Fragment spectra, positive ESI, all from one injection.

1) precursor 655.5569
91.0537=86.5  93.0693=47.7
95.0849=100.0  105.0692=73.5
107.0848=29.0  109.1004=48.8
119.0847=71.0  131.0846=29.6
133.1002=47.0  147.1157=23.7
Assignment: Likely formula C43H76O5 ([M+H-H2O]+, ion C43H75O4+). Eluted at 58.3 min.
Annotated peaks: 91.0537 C7H7+; 93.0693 C7H9+; 95.0849 C7H11+; 105.0692 C8H9+; 107.0848 C8H11+; 109.1004 C8H13+; 119.0847 C9H11+; 131.0846 C10H11+; 133.1002 C10H13+; 147.1157 C11H15+

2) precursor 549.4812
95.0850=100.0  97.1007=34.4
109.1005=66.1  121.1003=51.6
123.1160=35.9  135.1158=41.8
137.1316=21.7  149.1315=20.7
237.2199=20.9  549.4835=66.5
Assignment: Likely formula C35H66O5 ([M+H-H2O]+, ion C35H65O4+). Eluted at 52.6 min.
Annotated peaks: 95.0850 C7H11+; 97.1007 C7H13+; 109.1005 C8H13+; 121.1003 C9H13+; 123.1160 C9H15+; 135.1158 C10H15+; 137.1316 C10H17+; 149.1315 C11H17+; 237.2199 C16H29O+; 549.4835 C35H65O4+ precursor

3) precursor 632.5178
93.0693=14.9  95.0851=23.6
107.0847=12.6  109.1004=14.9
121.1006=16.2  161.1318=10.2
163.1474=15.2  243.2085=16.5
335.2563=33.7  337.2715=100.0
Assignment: Lipid: DG 18:2_18:3 (C39H66O5, [M+NH4]+). Eluted at 55.4 min.
Annotated peaks: 93.0693 C7H9+; 95.0851 C7H11+; 107.0847 C8H11+; 109.1004 C8H13+; 121.1006 C9H13+; 161.1318 C12H17+; 163.1474 C12H19+; 243.2085 C18H27+; 335.2563 C21H35O3+; 337.2715 C21H37O3+

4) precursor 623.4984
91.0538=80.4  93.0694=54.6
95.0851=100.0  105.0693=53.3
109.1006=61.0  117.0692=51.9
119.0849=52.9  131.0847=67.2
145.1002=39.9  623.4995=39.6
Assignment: Likely formula C41H68O5 ([M+H-H2O]+, ion C41H67O4+). Class: Glycerolipids. Eluted at 52.2 min.
Annotated peaks: 91.0538 C7H7+; 93.0694 C7H9+; 95.0851 C7H11+; 105.0693 C8H9+; 109.1006 C8H13+; 117.0692 C9H9+; 119.0849 C9H11+; 131.0847 C10H11+; 145.1002 C11H13+; 623.4995 C41H67O4+ precursor

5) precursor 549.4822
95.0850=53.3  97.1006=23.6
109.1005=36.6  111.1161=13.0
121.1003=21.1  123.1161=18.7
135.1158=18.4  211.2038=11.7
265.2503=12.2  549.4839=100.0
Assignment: The ion is C35H65O4+. Eluted at 57.8 min.
Annotated peaks: 95.0850 C7H11+; 97.1006 C7H13+; 109.1005 C8H13+; 111.1161 C8H15+; 121.1003 C9H13+; 123.1161 C9H15+; 135.1158 C10H15+; 211.2038 C14H27O+; 265.2503 C18H33O+; 549.4839 C35H65O4+ precursor

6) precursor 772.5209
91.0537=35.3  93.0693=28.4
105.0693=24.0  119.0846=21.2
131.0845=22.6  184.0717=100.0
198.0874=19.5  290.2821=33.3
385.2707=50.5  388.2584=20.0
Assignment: The ion is C45H75NO7P+. Eluted at 52.0 min.
Annotated peaks: 91.0537 C7H7+; 93.0693 C7H9+; 105.0693 C8H9+; 119.0846 C9H11+; 131.0845 C10H11+; 184.0717 C5H15NO4P+; 198.0874 C6H17NO4P+; 290.2821 C20H36N+; 385.2707 C25H37O3+; 388.2584 C20H39NO4P+

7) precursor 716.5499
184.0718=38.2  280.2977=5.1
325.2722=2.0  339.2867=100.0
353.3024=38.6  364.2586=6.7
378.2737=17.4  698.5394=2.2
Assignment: Likely formula C40H78NO7P ([M+H]+, ion C40H79NO7P+). Eluted at 58.9 min.
Annotated peaks: 184.0718 C5H15NO4P+; 280.2977 C19H38N+; 339.2867 C21H39O3+; 353.3024 C22H41O3+; 364.2586 C18H39NO4P+; 378.2737 C19H41NO4P+

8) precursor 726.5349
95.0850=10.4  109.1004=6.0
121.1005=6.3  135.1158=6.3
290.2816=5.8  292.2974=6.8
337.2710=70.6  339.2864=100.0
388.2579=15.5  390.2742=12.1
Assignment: Likely formula C41H76NO7P ([M+H]+, ion C41H77NO7P+). Eluted at 55.8 min.
Annotated peaks: 95.0850 C7H11+; 109.1004 C8H13+; 121.1005 C9H13+; 135.1158 C10H15+; 290.2816 C20H36N+; 292.2974 C20H38N+; 337.2710 C21H37O3+; 339.2864 C21H39O3+; 388.2579 C20H39NO4P+; 390.2742 C20H41NO4P+

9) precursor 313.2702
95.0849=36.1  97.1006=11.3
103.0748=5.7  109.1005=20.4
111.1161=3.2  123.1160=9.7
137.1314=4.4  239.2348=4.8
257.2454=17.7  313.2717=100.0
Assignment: The ion is C19H37O3+. Class: Glycerolipids. May be an in-source fragment. Eluted at 59.5 min.
Annotated peaks: 95.0849 C7H11+; 97.1006 C7H13+; 103.0748 C5H11O2+; 109.1005 C8H13+; 111.1161 C8H15+; 123.1160 C9H15+; 137.1314 C10H17+; 239.2348 C16H31O+; 257.2454 C16H33O2+; 313.2717 C19H37O3+ precursor

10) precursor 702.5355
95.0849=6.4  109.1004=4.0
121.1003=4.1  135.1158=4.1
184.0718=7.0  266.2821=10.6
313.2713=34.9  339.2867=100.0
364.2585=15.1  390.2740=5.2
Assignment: The ion is C39H77NO7P+. Eluted at 57.3 min.
Annotated peaks: 95.0849 C7H11+; 109.1004 C8H13+; 121.1003 C9H13+; 135.1158 C10H15+; 184.0718 C5H15NO4P+; 266.2821 C18H36N+; 313.2713 C19H37O3+; 339.2867 C21H39O3+; 364.2585 C18H39NO4P+; 390.2740 C20H41NO4P+

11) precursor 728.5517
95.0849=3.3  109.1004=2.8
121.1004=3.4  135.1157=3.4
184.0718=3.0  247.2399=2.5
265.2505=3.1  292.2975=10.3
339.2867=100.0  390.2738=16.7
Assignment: Likely formula C41H78NO7P ([M+H]+, ion C41H79NO7P+). Eluted at 57.6 min.
Annotated peaks: 292.2975 C20H38N+; 339.2867 C21H39O3+; 390.2738 C20H41NO4P+

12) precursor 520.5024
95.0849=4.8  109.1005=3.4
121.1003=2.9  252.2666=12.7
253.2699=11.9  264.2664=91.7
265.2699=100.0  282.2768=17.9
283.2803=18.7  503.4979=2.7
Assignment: Lipid: Cer 18:1;O2/16:0 (C34H67NO3, [M+H-H2O]+). Eluted at 55.2 min.
Annotated peaks: 95.0849 C7H11+; 252.2666 C17H34N+; 264.2664 C18H34N+; 282.2768 C18H36NO+

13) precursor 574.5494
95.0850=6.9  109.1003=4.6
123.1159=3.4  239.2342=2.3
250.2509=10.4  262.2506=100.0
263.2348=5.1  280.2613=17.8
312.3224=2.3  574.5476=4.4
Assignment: Likely formula C38H73NO3 ([M+H-H2O]+, ion C38H72NO2+). Eluted at 58.7 min.
Annotated peaks: 95.0850 C7H11+; 109.1003 C8H13+; 250.2509 C17H32N+; 262.2506 C18H32N+; 263.2348 C18H31O+; 280.2613 C18H34NO+; 574.5476 C38H72NO2+ precursor

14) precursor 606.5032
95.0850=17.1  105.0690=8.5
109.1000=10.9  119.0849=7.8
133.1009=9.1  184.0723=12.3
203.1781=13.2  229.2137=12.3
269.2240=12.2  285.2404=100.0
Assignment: Likely formula C37H64O5 ([M+NH4]+, ion C37H68NO5+). Eluted at 55.4 min.
Annotated peaks: 95.0850 C7H11+; 105.0690 C8H9+; 109.1000 C8H13+; 119.0849 C9H11+; 133.1009 C10H13+; 184.0723 C9H12O4+•; 203.1781 C15H23+; 229.2137 C14H29O2+; 269.2240 C20H29+; 285.2404 C17H33O3+

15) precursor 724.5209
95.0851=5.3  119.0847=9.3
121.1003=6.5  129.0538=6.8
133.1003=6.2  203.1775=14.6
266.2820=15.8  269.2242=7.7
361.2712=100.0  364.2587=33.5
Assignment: The ion is C41H75NO7P+. Class: Glycerophospholipids. Eluted at 55.9 min.
Annotated peaks: 95.0851 C7H11+; 119.0847 C9H11+; 121.1003 C9H13+; 129.0538 C6H9O3+; 133.1003 C10H13+; 203.1775 C15H23+; 266.2820 C18H36N+; 269.2242 C20H29+; 361.2712 C23H37O3+; 364.2587 C18H39NO4P+

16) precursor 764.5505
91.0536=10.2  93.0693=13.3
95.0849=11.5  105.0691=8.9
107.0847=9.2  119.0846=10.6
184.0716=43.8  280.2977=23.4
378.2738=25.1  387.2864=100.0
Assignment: The ion is C44H79NO7P+. Eluted at 56.8 min.
Annotated peaks: 91.0536 C7H7+; 93.0693 C7H9+; 95.0849 C7H11+; 105.0691 C8H9+; 107.0847 C8H11+; 119.0846 C9H11+; 184.0716 C5H15NO4P+; 280.2977 C19H38N+; 378.2738 C19H41NO4P+; 387.2864 C25H39O3+

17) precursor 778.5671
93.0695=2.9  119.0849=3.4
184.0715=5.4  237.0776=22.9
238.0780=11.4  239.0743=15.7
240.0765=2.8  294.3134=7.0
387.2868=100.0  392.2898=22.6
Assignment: The ion is C45H81NO7P+. Eluted at 59.0 min.
Annotated peaks: 184.0715 C5H15NO4P+; 237.0776 C15H11NO2+•; 294.3134 C20H40N+; 387.2868 C25H39O3+; 392.2898 C20H43NO4P+

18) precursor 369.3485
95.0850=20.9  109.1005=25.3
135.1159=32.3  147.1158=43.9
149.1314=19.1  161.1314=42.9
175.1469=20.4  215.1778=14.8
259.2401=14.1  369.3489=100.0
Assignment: The ion is C27H45+. Eluted at 50.3 min.
Annotated peaks: 95.0850 C7H11+; 109.1005 C8H13+; 135.1159 C10H15+; 147.1158 C11H15+; 149.1314 C11H17+; 161.1314 C12H17+; 175.1469 C13H19+; 215.1778 C16H23+; 259.2401 C19H31+; 369.3489 C27H45+ precursor

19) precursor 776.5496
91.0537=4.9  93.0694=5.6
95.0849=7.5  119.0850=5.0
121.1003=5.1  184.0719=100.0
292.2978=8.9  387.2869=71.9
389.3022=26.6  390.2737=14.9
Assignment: The ion is C45H79NO7P+. Class: Glycerophospholipids. Eluted at 55.5 min.
Annotated peaks: 91.0537 C7H7+; 93.0694 C7H9+; 95.0849 C7H11+; 119.0850 C9H11+; 121.1003 C9H13+; 184.0719 C5H15NO4P+; 292.2978 C20H38N+; 387.2869 C25H39O3+; 389.3022 C25H41O3+; 390.2737 C20H41NO4P+

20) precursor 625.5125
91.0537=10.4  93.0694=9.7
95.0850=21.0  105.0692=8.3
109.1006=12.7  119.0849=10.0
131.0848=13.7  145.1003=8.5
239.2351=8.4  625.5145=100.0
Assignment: Likely formula C41H70O5 ([M+H-H2O]+, ion C41H69O4+). Eluted at 53.4 min.
Annotated peaks: 91.0537 C7H7+; 93.0694 C7H9+; 95.0850 C7H11+; 105.0692 C8H9+; 109.1006 C8H13+; 119.0849 C9H11+; 131.0848 C10H11+; 145.1003 C11H13+; 239.2351 C16H31O+; 625.5145 C41H69O4+ precursor

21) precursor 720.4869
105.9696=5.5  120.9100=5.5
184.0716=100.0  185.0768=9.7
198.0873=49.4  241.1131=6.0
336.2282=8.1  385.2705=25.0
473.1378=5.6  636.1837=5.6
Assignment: Formula only (level 4): ion C41H71NO7P+; adduct uncertain. Eluted at 50.2 min.
Annotated peaks: 184.0716 C5H15NO4P+; 198.0873 C6H17NO4P+; 336.2282 C16H35NO4P+; 385.2705 C25H37O3+

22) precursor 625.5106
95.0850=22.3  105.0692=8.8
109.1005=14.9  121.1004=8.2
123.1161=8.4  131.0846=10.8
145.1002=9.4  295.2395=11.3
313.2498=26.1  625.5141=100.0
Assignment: Likely formula C41H70O5 ([M+H-H2O]+, ion C41H69O4+). Class: Glycerolipids. Eluted at 58.5 min.
Annotated peaks: 95.0850 C7H11+; 105.0692 C8H9+; 109.1005 C8H13+; 121.1004 C9H13+; 123.1161 C9H15+; 131.0846 C10H11+; 145.1002 C11H13+; 295.2395 C22H31+; 313.2498 C22H33O+; 625.5141 C41H69O4+ precursor

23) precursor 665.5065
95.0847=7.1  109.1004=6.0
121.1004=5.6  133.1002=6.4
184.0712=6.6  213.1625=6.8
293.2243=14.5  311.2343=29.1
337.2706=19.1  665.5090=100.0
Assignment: Best ion formula, uncertain: C43H69O5+. Eluted at 56.0 min.
Annotated peaks: 95.0847 C7H11+; 109.1004 C8H13+; 121.1004 C9H13+; 133.1002 C10H13+; 184.0712 C9H12O4+•; 213.1625 C16H21+; 293.2243 C22H29+; 311.2343 C22H31O+; 337.2706 C21H37O3+; 665.5090 C43H69O5+ precursor

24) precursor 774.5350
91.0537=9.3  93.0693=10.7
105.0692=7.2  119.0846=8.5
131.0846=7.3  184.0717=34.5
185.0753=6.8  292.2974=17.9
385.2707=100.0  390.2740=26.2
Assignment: The ion is C45H77NO7P+. Eluted at 54.5 min.
Annotated peaks: 91.0537 C7H7+; 93.0693 C7H9+; 105.0692 C8H9+; 119.0846 C9H11+; 131.0846 C10H11+; 184.0717 C5H15NO4P+; 292.2974 C20H38N+; 385.2707 C25H37O3+; 390.2740 C20H41NO4P+

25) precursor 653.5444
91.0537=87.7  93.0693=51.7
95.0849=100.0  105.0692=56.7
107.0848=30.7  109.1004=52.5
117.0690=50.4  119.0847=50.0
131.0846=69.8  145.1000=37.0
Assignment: The ion is C43H73O4+. Class: Glycerolipids. Eluted at 56.7 min.
Annotated peaks: 91.0537 C7H7+; 93.0693 C7H9+; 95.0849 C7H11+; 105.0692 C8H9+; 107.0848 C8H11+; 109.1004 C8H13+; 117.0690 C9H9+; 119.0847 C9H11+; 131.0846 C10H11+; 145.1000 C11H13+

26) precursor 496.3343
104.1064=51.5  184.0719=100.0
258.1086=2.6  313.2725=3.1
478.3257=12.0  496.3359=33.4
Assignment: Lipid: LPC 16:0 (C24H50NO7P, [M+H]+). Eluted at 52.0 min.
Annotated peaks: 104.1064 C5H14NO+; 184.0719 C5H15NO4P+; 478.3257 C24H49NO6P+; 496.3359 C24H51NO7P+ precursor

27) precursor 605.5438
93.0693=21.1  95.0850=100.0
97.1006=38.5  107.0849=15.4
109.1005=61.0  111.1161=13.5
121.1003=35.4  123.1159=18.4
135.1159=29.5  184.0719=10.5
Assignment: Likely formula C39H74O5 ([M+H-H2O]+, ion C39H73O4+). Class: Glycerolipids. Eluted at 52.1 min.
Annotated peaks: 93.0693 C7H9+; 95.0850 C7H11+; 97.1006 C7H13+; 107.0849 C8H11+; 109.1005 C8H13+; 111.1161 C8H15+; 121.1003 C9H13+; 123.1159 C9H15+; 135.1159 C10H15+; 184.0719 C9H12O4+•

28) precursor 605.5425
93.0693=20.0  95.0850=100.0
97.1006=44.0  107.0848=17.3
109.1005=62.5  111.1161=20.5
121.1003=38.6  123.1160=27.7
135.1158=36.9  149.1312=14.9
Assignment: Likely formula C39H74O5 ([M+H-H2O]+, ion C39H73O4+). Class: Glycerolipids. Eluted at 58.4 min.
Annotated peaks: 93.0693 C7H9+; 95.0850 C7H11+; 97.1006 C7H13+; 107.0848 C8H11+; 109.1005 C8H13+; 111.1161 C8H15+; 121.1003 C9H13+; 123.1160 C9H15+; 135.1158 C10H15+; 149.1312 C11H17+

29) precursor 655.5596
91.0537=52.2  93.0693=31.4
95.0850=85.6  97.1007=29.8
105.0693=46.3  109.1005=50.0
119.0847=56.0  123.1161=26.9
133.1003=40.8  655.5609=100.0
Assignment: Likely formula C43H76O5 ([M+H-H2O]+, ion C43H75O4+). Eluted at 51.5 min.
Annotated peaks: 91.0537 C7H7+; 93.0693 C7H9+; 95.0850 C7H11+; 97.1007 C7H13+; 105.0693 C8H9+; 109.1005 C8H13+; 119.0847 C9H11+; 123.1161 C9H15+; 133.1003 C10H13+; 655.5609 C43H75O4+ precursor

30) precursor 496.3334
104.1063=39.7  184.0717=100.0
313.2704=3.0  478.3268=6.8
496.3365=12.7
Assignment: lysophosphatidylcholine; LPC 16:0; C24H50NO7P; [M+H]+. Eluted at 50.2 min.
Annotated peaks: 104.1063 C5H14NO+; 184.0717 C5H15NO4P+; 478.3268 C24H49NO6P+; 496.3365 C24H51NO7P+ precursor

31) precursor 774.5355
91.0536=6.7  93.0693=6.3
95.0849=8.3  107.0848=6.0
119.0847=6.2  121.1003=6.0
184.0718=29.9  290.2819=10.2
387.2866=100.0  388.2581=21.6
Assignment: The ion is C45H77NO7P+. Eluted at 53.3 min.
Annotated peaks: 91.0536 C7H7+; 93.0693 C7H9+; 95.0849 C7H11+; 107.0848 C8H11+; 119.0847 C9H11+; 121.1003 C9H13+; 184.0718 C5H15NO4P+; 290.2819 C20H36N+; 387.2866 C25H39O3+; 388.2581 C20H39NO4P+

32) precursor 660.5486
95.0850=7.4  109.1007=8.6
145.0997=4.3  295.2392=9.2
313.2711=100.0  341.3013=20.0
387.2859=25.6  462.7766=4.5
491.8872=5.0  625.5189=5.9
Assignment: Best ion formula, uncertain: C41H74NO5+. Eluted at 59.5 min.
Annotated peaks: 95.0850 C7H11+; 109.1007 C8H13+; 145.0997 C11H13+; 295.2392 C22H31+; 313.2711 C19H37O3+; 387.2859 C25H39O3+

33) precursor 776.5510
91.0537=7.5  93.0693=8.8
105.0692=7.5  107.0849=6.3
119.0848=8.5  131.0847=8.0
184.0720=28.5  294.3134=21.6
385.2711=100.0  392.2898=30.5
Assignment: The ion is C45H79NO7P+. Eluted at 57.4 min.
Annotated peaks: 91.0537 C7H7+; 93.0693 C7H9+; 105.0692 C8H9+; 107.0849 C8H11+; 119.0848 C9H11+; 131.0847 C10H11+; 184.0720 C5H15NO4P+; 294.3134 C20H40N+; 385.2711 C25H37O3+; 392.2898 C20H43NO4P+

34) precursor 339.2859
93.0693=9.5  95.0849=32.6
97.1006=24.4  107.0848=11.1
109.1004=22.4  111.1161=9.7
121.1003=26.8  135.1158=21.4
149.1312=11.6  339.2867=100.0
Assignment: The ion is C21H39O3+. Eluted at 58.6 min.
Annotated peaks: 93.0693 C7H9+; 95.0849 C7H11+; 97.1006 C7H13+; 107.0848 C8H11+; 109.1004 C8H13+; 111.1161 C8H15+; 121.1003 C9H13+; 135.1158 C10H15+; 149.1312 C11H17+; 339.2867 C21H39O3+ precursor

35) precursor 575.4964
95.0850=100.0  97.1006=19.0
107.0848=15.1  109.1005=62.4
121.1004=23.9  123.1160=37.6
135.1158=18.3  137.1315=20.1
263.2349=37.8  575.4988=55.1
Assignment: Likely formula C37H68O5 ([M+H-H2O]+, ion C37H67O4+). Eluted at 58.4 min.
Annotated peaks: 95.0850 C7H11+; 97.1006 C7H13+; 107.0848 C8H11+; 109.1005 C8H13+; 121.1004 C9H13+; 123.1160 C9H15+; 135.1158 C10H15+; 137.1315 C10H17+; 263.2349 C18H31O+; 575.4988 C37H67O4+ precursor

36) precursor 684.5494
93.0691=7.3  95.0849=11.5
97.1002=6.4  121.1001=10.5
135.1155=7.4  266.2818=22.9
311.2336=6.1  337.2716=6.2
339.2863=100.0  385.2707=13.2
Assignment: The ion is C43H74NO5+. Class: Glycerolipids. Eluted at 57.9 min.
Annotated peaks: 93.0691 C7H9+; 95.0849 C7H11+; 97.1002 C7H13+; 121.1001 C9H13+; 135.1155 C10H15+; 266.2818 C18H36N+; 311.2336 C22H31O+; 337.2716 C21H37O3+; 339.2863 C21H39O3+; 385.2707 C25H37O3+

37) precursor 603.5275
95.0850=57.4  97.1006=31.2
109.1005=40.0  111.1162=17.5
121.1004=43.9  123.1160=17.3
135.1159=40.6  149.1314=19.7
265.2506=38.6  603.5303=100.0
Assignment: Likely formula C39H72O5 ([M+H-H2O]+, ion C39H71O4+). Eluted at 56.2 min.
Annotated peaks: 95.0850 C7H11+; 97.1006 C7H13+; 109.1005 C8H13+; 111.1162 C8H15+; 121.1004 C9H13+; 123.1160 C9H15+; 135.1159 C10H15+; 149.1314 C11H17+; 265.2506 C18H33O+; 603.5303 C39H71O4+ precursor

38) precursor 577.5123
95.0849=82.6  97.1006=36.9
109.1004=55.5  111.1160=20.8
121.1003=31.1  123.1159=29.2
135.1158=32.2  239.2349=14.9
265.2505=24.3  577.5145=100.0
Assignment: The ion is C37H69O4+. Eluted at 55.7 min.
Annotated peaks: 95.0849 C7H11+; 97.1006 C7H13+; 109.1004 C8H13+; 111.1160 C8H15+; 121.1003 C9H13+; 123.1159 C9H15+; 135.1158 C10H15+; 239.2349 C16H31O+; 265.2505 C18H33O+; 577.5145 C37H69O4+ precursor

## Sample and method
Organism or sample type: Mus musculus
Sample metadata: method: LC-MS/MS lipidomics, HSS T3 column, Velos Orbitrap, positive mode; material: lung; strain: C57BL/6J
Data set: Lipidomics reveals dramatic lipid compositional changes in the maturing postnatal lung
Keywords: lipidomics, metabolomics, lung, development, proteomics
